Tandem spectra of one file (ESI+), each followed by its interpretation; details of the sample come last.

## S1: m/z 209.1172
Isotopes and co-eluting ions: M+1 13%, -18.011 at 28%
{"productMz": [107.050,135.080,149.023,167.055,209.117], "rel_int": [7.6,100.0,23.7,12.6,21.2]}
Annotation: The ion is C12H17O3+. Possibly formed in the source. tR 4.0 min.
Peak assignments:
107.050: C7H7O+
135.080: C9H11O+
209.117: C12H17O3+ precursor

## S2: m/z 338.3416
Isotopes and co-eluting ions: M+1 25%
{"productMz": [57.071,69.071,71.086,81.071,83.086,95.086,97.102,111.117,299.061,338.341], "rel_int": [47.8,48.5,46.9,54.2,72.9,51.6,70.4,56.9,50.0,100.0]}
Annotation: Tentative: FA 22:1 amide (C22H43NO, [M+H]+). Double-bond position and branching are not determined. tR 4.1 min.
Peak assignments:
57.071: C4H9+
69.071: C5H9+
71.086: C5H11+
81.071: C6H9+
83.086: C6H11+
95.086: C7H11+
97.102: C7H13+
111.117: C8H15+
338.341: C22H44NO+ precursor

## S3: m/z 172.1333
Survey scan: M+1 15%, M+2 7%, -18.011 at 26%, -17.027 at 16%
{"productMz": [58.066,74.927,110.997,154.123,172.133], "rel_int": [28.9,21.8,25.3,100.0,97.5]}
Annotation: The ion is C9H18NO2+. tR 3.8 min.
Peak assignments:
58.066: C3H8N+
154.123: C9H16NO+
172.133: C9H18NO2+ precursor

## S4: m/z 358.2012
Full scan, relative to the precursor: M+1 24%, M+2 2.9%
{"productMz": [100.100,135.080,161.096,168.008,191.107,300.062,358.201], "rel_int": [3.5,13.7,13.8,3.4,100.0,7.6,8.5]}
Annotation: The ion is C21H28NO4+. Class: Benzene and substituted derivatives. tR 4.0 min.
Peak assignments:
135.080: C9H11O+
161.096: C11H13O+
191.107: C12H15O2+
358.201: C21H28NO4+ precursor

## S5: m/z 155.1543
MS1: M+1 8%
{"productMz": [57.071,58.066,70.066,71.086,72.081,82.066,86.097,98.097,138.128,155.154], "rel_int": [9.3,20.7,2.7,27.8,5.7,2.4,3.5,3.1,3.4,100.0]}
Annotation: Likely formula C9H18N2 ([M+H]+, ion C9H19N2+). tR 3.9 min.
Peak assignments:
57.071: C4H9+
58.066: C3H8N+
70.066: C4H8N+
71.086: C5H11+
72.081: C4H10N+
82.066: C5H8N+
86.097: C5H12N+
98.097: C6H12N+
138.128: C9H16N+
155.154: C9H19N2+ precursor

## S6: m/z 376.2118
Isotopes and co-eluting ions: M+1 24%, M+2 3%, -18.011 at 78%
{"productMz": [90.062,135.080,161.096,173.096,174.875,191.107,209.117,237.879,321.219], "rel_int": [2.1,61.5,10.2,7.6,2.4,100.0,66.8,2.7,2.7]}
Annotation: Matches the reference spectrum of Bisphenol A (2,3-dihydroxypropyl) glycidyl ether. Formula C21H26O5, ion [M+NH4]+, structure OC(CO)COc1ccc(C(C)(C)c2ccc(OCC3CO3)cc2)cc1. Regioisomers cannot be ruled out by MS2. tR 4.1 min.
Peak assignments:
135.080: C9H11O+
161.096: C11H13O+
173.096: C12H13O+
191.107: C12H15O2+ from *C(C)(C)c1ccc(OCC2CO2)cc1
209.117: C12H17O3+ from *C(C)(C)c1ccc(OCC(O)CO)cc1

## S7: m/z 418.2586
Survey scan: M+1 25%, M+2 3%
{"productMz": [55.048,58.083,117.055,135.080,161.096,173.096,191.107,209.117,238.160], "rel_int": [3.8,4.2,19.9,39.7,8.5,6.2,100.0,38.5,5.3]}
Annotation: The ion is C24H36NO5+. tR 4.1 min.
Peak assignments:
117.055: C5H9O3+
135.080: C9H11O+
161.096: C11H13O+
173.096: C12H13O+
191.107: C12H15O2+
209.117: C12H17O3+
238.160: C17H20N+

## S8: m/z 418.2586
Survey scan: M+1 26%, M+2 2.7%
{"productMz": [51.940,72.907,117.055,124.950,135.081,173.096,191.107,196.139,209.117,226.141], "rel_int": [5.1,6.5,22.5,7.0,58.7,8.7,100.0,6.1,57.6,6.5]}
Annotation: Likely formula C24H32O5 ([M+NH4]+, ion C24H36NO5+). Class: Benzene and substituted derivatives. tR 3.9 min.
Ranked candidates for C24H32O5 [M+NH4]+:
CCCOCC(O)COc1ccc(C(C)(C)c2ccc(OCC3CO3)cc2)cc1, p=0.27
CC(C)OCC(O)COc1ccc(C(C)(C)c2ccc(OCC3CO3)cc2)cc1 (in silico), p=0.16
other, p=0.57
Peak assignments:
117.055: C5H9O3+
135.081: C9H11O+
173.096: C12H13O+
191.107: C12H15O2+
209.117: C12H17O3+

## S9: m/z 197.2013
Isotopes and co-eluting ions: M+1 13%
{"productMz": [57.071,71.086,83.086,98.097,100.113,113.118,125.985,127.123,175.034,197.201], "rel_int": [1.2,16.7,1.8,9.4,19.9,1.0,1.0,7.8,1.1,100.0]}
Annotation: The ion is C12H25N2+. tR 3.8 min.
Peak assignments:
57.071: C4H9+
71.086: C5H11+
83.086: C6H11+
98.097: C6H12N+
100.113: C6H14N+
127.123: C7H15N2+
197.201: C12H25N2+ precursor

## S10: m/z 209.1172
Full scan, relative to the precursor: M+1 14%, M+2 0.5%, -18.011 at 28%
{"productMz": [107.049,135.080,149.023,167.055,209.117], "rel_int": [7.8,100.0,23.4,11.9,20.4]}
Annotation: The ion is C12H17O3+. Possibly formed in the source. tR 4.1 min.
Peak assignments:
107.049: C7H7O+
135.080: C9H11O+
209.117: C12H17O3+ precursor

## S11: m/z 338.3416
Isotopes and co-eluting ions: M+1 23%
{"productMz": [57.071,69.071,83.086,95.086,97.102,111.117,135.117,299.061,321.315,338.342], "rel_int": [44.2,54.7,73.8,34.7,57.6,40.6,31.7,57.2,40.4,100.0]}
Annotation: Lipid FA 22:1 amide (C22H43NO, [M+H]+); chains and positions are not fixed. tR 3.8 min.
Peak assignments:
57.071: C4H9+
69.071: C5H9+
83.086: C6H11+
95.086: C7H11+
97.102: C7H13+
111.117: C8H15+
135.117: C10H15+
321.315: C22H41O+
338.342: C22H44NO+ precursor

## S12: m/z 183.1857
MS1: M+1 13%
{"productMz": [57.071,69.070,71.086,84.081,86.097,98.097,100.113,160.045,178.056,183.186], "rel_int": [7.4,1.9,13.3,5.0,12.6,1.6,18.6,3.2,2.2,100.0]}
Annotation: The ion is C11H23N2+. tR 3.9 min.
Peak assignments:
57.071: C4H9+
69.070: C5H9+
71.086: C5H11+
84.081: C5H10N+
86.097: C5H12N+
98.097: C6H12N+
100.113: C6H14N+
183.186: C11H23N2+ precursor

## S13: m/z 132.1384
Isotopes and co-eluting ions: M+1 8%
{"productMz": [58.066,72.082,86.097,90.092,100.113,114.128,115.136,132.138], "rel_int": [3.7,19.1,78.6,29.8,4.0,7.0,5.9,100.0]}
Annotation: The ion is C7H18NO+. tR 4.0 min.
Peak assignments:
58.066: C3H8N+
72.082: C4H10N+
86.097: C5H12N+
90.092: C4H12NO+
100.113: C6H14N+
114.128: C7H16N+
132.138: C7H18NO+ precursor

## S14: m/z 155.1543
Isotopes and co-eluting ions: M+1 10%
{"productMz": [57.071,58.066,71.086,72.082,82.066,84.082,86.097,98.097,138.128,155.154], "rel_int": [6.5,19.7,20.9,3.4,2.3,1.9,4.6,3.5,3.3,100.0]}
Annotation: Likely formula C9H18N2 ([M+H]+, ion C9H19N2+). tR 3.8 min.
Peak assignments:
57.071: C4H9+
58.066: C3H8N+
71.086: C5H11+
72.082: C4H10N+
82.066: C5H8N+
84.082: C5H10N+
86.097: C5H12N+
98.097: C6H12N+
138.128: C9H16N+
155.154: C9H19N2+ precursor

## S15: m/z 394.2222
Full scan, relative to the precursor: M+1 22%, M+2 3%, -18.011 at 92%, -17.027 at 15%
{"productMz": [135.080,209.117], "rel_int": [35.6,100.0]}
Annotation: C21H28O6, seen as [M+NH4]+; assigned to Bisphenol A bis(2,3-dihydroxypropyl) ether, CC(C)(c1ccc(OCC(O)CO)cc1)c1ccc(OCC(O)CO)cc1. tR 4.0 min.
Ranked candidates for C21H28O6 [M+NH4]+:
Bisphenol A bis(2,3-dihydroxypropyl) ether, CC(C)(c1ccc(OCC(O)CO)cc1)c1ccc(OCC(O)CO)cc1, p=0.93
other, p=0.07
Peak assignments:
135.080: C9H11O+
209.117: C12H17O3+ from *C(C)(C)c1ccc(OCC(O)CO)cc1

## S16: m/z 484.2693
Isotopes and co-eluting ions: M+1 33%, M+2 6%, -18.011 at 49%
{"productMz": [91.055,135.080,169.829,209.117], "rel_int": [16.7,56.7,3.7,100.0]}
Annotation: Likely formula C28H34O6 ([M+NH4]+, ion C28H38NO6+). tR 4.1 min.
Ranked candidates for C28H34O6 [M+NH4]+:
CC(C)(c1ccc(OCC(O)CO)cc1)c1ccc(OCC(O)COCc2ccccc2)cc1 (in silico), p=0.22
other, p=0.78
Peak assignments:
91.055: C7H7+
135.080: C9H11O+
209.117: C12H17O3+

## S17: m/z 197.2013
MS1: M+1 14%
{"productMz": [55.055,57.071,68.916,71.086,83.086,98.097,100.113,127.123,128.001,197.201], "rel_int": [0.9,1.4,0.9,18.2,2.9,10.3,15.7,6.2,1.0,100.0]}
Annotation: The ion is C12H25N2+. tR 4.0 min.
Peak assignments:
55.055: C4H7+
57.071: C4H9+
71.086: C5H11+
83.086: C6H11+
98.097: C6H12N+
100.113: C6H14N+
127.123: C7H15N2+
197.201: C12H25N2+ precursor

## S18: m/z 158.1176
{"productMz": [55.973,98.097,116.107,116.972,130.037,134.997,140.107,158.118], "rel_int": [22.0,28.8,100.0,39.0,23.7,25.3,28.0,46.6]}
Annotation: The ion is C8H16NO2+. tR 3.9 min.
Ranked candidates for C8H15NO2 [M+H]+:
1-[3-(hydroxymethyl)piperidin-1-yl]ethanone, CC(=O)N1CCCC(CO)C1, p=0.12
N-acetyl-N-butylacetamide, CCCCN(C(C)=O)C(C)=O, p=0.03
other, p=0.85
Peak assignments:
98.097: C6H12N+
116.107: C6H14NO+
140.107: C8H14NO+
158.118: C8H16NO2+ precursor

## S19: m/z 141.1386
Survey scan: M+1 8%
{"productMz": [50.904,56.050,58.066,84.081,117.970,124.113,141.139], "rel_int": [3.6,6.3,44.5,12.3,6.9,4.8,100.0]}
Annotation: The ion is C8H17N2+. tR 3.9 min.
Peak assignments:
56.050: C3H6N+
58.066: C3H8N+
84.081: C5H10N+
124.113: C8H14N+
141.139: C8H17N2+ precursor

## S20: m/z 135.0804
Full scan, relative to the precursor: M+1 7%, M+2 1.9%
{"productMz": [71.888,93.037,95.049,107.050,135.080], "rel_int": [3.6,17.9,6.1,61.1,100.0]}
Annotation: The ion is C9H11O+. tR 3.8 min.
Ranked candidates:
1-phenoxypropan-2-ol, CC(O)COc1ccccc1 as [M+H-H2O]+, p=0.15
anol, CC=Cc1ccc(O)cc1 as [M+H]+, p=0.05
other, p=0.80
Peak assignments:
95.049: C6H7O+
107.050: C7H7O+
135.080: C9H11O+ precursor

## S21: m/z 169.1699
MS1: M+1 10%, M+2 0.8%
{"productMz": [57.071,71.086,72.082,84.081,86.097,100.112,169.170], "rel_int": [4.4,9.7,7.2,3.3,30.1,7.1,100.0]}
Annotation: The ion is C10H21N2+. tR 3.8 min.
Peak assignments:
57.071: C4H9+
71.086: C5H11+
72.082: C4H10N+
84.081: C5H10N+
86.097: C5H12N+
100.112: C6H14N+
169.170: C10H21N2+ precursor

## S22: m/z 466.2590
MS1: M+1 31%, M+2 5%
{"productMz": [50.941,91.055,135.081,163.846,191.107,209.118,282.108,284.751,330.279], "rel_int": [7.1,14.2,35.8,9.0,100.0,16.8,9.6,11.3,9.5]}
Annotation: Likely formula C28H32O5 ([M+NH4]+, ion C28H36NO5+). tR 4.0 min.
Ranked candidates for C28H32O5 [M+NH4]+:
CC(C)(c1ccc(OCC(O)COCc2ccccc2)cc1)c1ccc(OCC2CO2)cc1 (in silico), p=0.19
other, p=0.81
Peak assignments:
91.055: C7H7+
135.081: C9H11O+
191.107: C12H15O2+
209.118: C12H17O3+

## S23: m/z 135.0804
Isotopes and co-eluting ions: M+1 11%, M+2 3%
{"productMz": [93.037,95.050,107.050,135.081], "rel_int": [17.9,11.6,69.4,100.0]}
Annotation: The ion is C9H11O+. tR 3.9 min.
Ranked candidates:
1-phenoxypropan-2-ol, CC(O)COc1ccccc1 as [M+H-H2O]+, p=0.15
anol, CC=Cc1ccc(O)cc1 as [M+H]+, p=0.05
other, p=0.80
Peak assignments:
95.050: C6H7O+
107.050: C7H7O+
135.081: C9H11O+ precursor

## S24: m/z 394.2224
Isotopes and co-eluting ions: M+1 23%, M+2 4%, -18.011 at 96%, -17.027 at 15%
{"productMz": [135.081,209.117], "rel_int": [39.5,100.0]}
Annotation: C21H28O6, seen as [M+NH4]+; assigned to Bisphenol A bis(2,3-dihydroxypropyl) ether, CC(C)(c1ccc(OCC(O)CO)cc1)c1ccc(OCC(O)CO)cc1. Class: Benzene and substituted derivatives. tR 3.8 min.
Ranked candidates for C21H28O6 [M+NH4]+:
Bisphenol A bis(2,3-dihydroxypropyl) ether, CC(C)(c1ccc(OCC(O)CO)cc1)c1ccc(OCC(O)CO)cc1, p=0.93
other, p=0.07
Peak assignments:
135.081: C9H11O+
209.117: C12H17O3+ from *C(C)(C)c1ccc(OCC(O)CO)cc1

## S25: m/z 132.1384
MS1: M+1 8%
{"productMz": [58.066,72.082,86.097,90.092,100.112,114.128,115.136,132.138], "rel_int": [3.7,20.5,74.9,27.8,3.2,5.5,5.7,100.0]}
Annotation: The ion is C7H18NO+. Class: Organonitrogen compounds. tR 3.8 min.
Peak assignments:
58.066: C3H8N+
72.082: C4H10N+
86.097: C5H12N+
90.092: C4H12NO+
100.112: C6H14N+
114.128: C7H16N+
132.138: C7H18NO+ precursor

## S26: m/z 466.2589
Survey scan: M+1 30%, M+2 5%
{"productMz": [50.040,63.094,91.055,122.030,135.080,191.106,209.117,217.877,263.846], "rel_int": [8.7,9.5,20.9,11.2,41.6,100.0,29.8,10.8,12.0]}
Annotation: Likely formula C28H32O5 ([M+NH4]+, ion C28H36NO5+). tR 4.1 min.
Ranked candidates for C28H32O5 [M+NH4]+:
CC(C)(c1ccc(OCC(O)COCc2ccccc2)cc1)c1ccc(OCC2CO2)cc1 (in silico), p=0.19
other, p=0.81
Peak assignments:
91.055: C7H7+
135.080: C9H11O+
191.106: C12H15O2+
209.117: C12H17O3+

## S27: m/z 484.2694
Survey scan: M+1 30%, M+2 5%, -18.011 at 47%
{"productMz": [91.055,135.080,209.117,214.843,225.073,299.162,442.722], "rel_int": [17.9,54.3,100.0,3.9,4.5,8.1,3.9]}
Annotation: Likely formula C28H34O6 ([M+NH4]+, ion C28H38NO6+). tR 3.9 min.
Ranked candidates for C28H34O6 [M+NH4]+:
CC(C)(c1ccc(OCC(O)CO)cc1)c1ccc(OCC(O)COCc2ccccc2)cc1 (in silico), p=0.22
other, p=0.78
Peak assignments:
91.055: C7H7+
135.080: C9H11O+
209.117: C12H17O3+

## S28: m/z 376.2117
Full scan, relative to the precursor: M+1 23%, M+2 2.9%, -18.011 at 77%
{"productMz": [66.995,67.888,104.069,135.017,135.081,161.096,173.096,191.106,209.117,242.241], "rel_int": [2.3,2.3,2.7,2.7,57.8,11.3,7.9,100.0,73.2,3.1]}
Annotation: Neutral formula C21H26O5 ([M+NH4]+); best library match Bisphenol A (2,3-dihydroxypropyl) glycidyl ether, SMILES CC(C)(c1ccc(OCC(O)CO)cc1)c1ccc(OCC2CO2)cc1. tR 3.9 min.
Peak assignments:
135.081: C9H11O+
161.096: C11H13O+
191.106: C12H15O2+ from *C(C)(C)c1ccc(OCC2CO2)cc1
209.117: C12H17O3+ from *C(C)(C)c1ccc(OCC(O)CO)cc1

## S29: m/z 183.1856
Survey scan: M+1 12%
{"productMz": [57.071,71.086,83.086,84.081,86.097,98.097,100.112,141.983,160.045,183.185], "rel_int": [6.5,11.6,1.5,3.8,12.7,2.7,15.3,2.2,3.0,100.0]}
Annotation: The ion is C11H23N2+. tR 4.0 min.
Peak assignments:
57.071: C4H9+
71.086: C5H11+
83.086: C6H11+
84.081: C5H10N+
86.097: C5H12N+
98.097: C6H12N+
100.112: C6H14N+
183.185: C11H23N2+ precursor

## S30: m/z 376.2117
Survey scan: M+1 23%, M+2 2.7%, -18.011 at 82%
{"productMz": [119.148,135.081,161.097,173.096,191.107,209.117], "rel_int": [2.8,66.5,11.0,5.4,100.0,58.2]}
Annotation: Putatively Bisphenol A (2,3-dihydroxypropyl) glycidyl ether (C21H26O5, [M+NH4]+): CC(C)(c1ccc(OCC(O)CO)cc1)c1ccc(OCC2CO2)cc1. tR 3.8 min.
Peak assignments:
135.081: C9H11O+
161.097: C11H13O+
173.096: C12H13O+
191.107: C12H15O2+ from *C(C)(C)c1ccc(OCC2CO2)cc1
209.117: C12H17O3+ from *C(C)(C)c1ccc(OCC(O)CO)cc1

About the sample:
Organism or sample type: Homo sapiens
Instrument: Thermo Scientific Q Exactive Orbitrap
Clinical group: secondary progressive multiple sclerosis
Material: cerebrospinal fluid
Method: lipidomics positive mode
Time: 6 months after transplantation
Treatment: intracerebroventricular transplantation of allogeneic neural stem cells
Sample metadata: time group: FU6
Study: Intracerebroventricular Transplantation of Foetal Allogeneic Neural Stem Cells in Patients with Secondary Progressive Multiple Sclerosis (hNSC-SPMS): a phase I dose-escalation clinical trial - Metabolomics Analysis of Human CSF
